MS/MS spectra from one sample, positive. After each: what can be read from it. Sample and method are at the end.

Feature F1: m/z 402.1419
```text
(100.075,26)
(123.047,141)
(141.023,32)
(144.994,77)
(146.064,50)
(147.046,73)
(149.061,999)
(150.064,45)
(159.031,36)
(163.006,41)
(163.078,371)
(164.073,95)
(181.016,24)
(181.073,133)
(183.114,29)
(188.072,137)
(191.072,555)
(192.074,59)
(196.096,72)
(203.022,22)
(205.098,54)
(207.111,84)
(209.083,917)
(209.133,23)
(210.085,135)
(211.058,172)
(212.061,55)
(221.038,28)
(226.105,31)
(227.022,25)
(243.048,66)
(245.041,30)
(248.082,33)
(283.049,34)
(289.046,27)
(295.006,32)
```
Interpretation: Likely formula C17H20O10 ([M+NH4]+, ion C17H24NO10+). Confidence 0.96. Observed at 0.8 min.
Possible structures for C17H20O10 [M+NH4]+ (probability): O=C1CCC(Cc2cc(O)cc(OC3OC(C(=O)O)C(O)C(O)C3O)c2)O1: 0.45 | none of these: 0.55
Annotated peaks: 147.046 C9H7O2+ | 149.061 C9H9O2+ | 163.078 C10H11O2+ | 164.073 C9H10NO2+ | 181.073 C6H13O6+ | 188.072 C11H10NO2+ | 191.072 C11H11O3+ | 209.083 C11H13O4+

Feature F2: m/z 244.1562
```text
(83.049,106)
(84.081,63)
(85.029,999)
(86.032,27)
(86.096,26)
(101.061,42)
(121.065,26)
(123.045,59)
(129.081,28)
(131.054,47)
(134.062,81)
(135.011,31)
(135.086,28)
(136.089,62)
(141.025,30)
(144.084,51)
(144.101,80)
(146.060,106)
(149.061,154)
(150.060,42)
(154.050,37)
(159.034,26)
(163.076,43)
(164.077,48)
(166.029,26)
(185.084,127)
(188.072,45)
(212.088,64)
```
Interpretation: The ion is C12H22NO4+. Confidence 1.00. Observed at 1.2 min.
Annotated peaks: 83.049 C5H7O+ | 84.081 C5H10N+ | 85.029 C4H5O2+ | 101.061 C5H9O2+ | 123.045 C7H7O2+ | 134.062 C8H8NO+ | 146.060 C9H8NO+ | 149.061 C9H9O2+ | 163.076 C10H11O2+ | 185.084 C9H13O4+

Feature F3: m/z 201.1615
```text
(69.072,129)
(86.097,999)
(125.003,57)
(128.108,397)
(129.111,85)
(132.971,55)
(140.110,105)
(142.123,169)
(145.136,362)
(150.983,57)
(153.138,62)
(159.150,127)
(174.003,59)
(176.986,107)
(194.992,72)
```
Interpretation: [M+H]+ of C10H20N2O2; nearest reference CCC(=O)NCCCCCNC(C)=O, or a close isomer. Observed at 1.2 min.
Annotated peaks: 69.072 C5H9+ | 86.097 C5H12N+ | 128.108 C7H14NO+ | 142.123 C8H16NO+ | 145.136 C7H17N2O+ | 159.150 C8H19N2O+

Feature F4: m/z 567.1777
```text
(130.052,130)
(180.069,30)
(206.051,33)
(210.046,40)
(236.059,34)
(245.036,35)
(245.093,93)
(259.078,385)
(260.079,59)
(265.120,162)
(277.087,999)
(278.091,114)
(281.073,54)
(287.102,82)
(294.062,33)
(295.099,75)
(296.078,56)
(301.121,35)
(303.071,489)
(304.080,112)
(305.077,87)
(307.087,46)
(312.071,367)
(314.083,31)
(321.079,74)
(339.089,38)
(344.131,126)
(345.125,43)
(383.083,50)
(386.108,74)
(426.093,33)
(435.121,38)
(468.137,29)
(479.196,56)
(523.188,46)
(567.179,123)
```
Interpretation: Unknown. Observed at 1.6 min.

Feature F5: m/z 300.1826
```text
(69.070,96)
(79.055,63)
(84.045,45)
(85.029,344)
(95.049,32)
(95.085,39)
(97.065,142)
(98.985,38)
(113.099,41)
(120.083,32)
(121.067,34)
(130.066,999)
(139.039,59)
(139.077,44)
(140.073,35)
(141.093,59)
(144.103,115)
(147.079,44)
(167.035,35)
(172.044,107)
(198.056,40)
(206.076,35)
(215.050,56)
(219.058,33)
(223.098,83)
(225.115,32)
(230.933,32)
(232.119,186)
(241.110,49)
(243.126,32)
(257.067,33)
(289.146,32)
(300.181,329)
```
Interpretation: The ion is C15H26NO5+. Confidence 0.92. Observed at 2.4 min.
Annotated peaks: 69.070 C5H9+ | 79.055 C6H7+ | 84.045 C4H6NO+ | 85.029 C4H5O2+ | 97.065 C6H9O+ | 130.066 C9H8N+ | 139.039 C7H7O3+ | 139.077 C8H11O2+ | 141.093 C8H13O2+ | 144.103 C7H14NO2+ | 223.098 C12H15O4+ | 232.119 C10H18NO5+ | 241.110 C12H17O5+ | 300.181 precursor

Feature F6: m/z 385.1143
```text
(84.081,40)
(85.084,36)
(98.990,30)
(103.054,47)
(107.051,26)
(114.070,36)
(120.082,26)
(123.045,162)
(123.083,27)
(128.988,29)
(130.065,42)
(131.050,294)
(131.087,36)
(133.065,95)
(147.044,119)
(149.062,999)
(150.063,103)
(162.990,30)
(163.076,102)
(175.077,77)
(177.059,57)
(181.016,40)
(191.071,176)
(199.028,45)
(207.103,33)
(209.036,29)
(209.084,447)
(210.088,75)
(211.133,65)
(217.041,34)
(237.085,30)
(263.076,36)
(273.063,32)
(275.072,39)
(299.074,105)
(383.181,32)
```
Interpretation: The ion is C17H21O10+. Confidence 0.99. Observed at 2.5 min.
Annotated peaks: 103.054 C8H7+ | 123.045 C7H7O2+ | 131.050 C9H7O+ | 133.065 C9H9O+ | 147.044 C9H7O2+ | 149.062 C9H9O2+ | 163.076 C10H11O2+ | 175.077 C11H11O2+ | 191.071 C11H11O3+ | 209.084 C11H13O4+

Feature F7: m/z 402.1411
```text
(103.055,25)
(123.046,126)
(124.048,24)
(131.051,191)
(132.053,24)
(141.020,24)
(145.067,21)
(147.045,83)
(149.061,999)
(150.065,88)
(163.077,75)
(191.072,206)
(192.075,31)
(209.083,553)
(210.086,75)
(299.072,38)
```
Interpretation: Likely formula C17H20O10 ([M+NH4]+, ion C17H24NO10+). Confidence 0.98. Observed at 2.5 min.
Possible structures for C17H20O10 [M+NH4]+ (probability): O=C1CCC(Cc2ccc(O)c(OC3OC(C(=O)O)C(O)C(O)C3O)c2)O1: 0.18 | O=C1CCC(Cc2ccc(OC3OC(C(=O)O)C(O)C(O)C3O)c(O)c2)O1: 0.10 | none of these: 0.72
Annotated peaks: 123.046 C7H7O2+ | 131.051 C9H7O+ | 147.045 C9H7O2+ | 149.061 C9H9O2+ | 163.077 C10H11O2+ | 191.072 C11H11O3+ | 209.083 C11H13O4+

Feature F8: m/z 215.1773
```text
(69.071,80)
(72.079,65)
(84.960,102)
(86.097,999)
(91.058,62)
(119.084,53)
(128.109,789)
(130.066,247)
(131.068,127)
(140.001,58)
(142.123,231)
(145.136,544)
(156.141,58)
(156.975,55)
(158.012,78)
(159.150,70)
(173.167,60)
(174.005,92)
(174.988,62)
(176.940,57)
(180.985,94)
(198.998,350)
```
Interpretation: Likely formula C11H22N2O2 ([M+H]+, ion C11H23N2O2+). Likely class: Carboxylic acids and derivatives. Confidence 0.93. Observed at 2.5 min.
Annotated peaks: 69.071 C5H9+ | 86.097 C5H12N+ | 128.109 C7H14NO+ | 142.123 C8H16NO+ | 145.136 C7H17N2O+ | 156.141 C9H18NO+ | 159.150 C8H19N2O+ | 173.167 C9H21N2O+

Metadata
Organism or sample type: Homo sapiens
Mass spectrometer: impact
Preparation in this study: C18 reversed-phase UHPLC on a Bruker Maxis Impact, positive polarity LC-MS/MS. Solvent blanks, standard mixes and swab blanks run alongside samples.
Clinical group: type 1 diabetes
Material: Urine
Method: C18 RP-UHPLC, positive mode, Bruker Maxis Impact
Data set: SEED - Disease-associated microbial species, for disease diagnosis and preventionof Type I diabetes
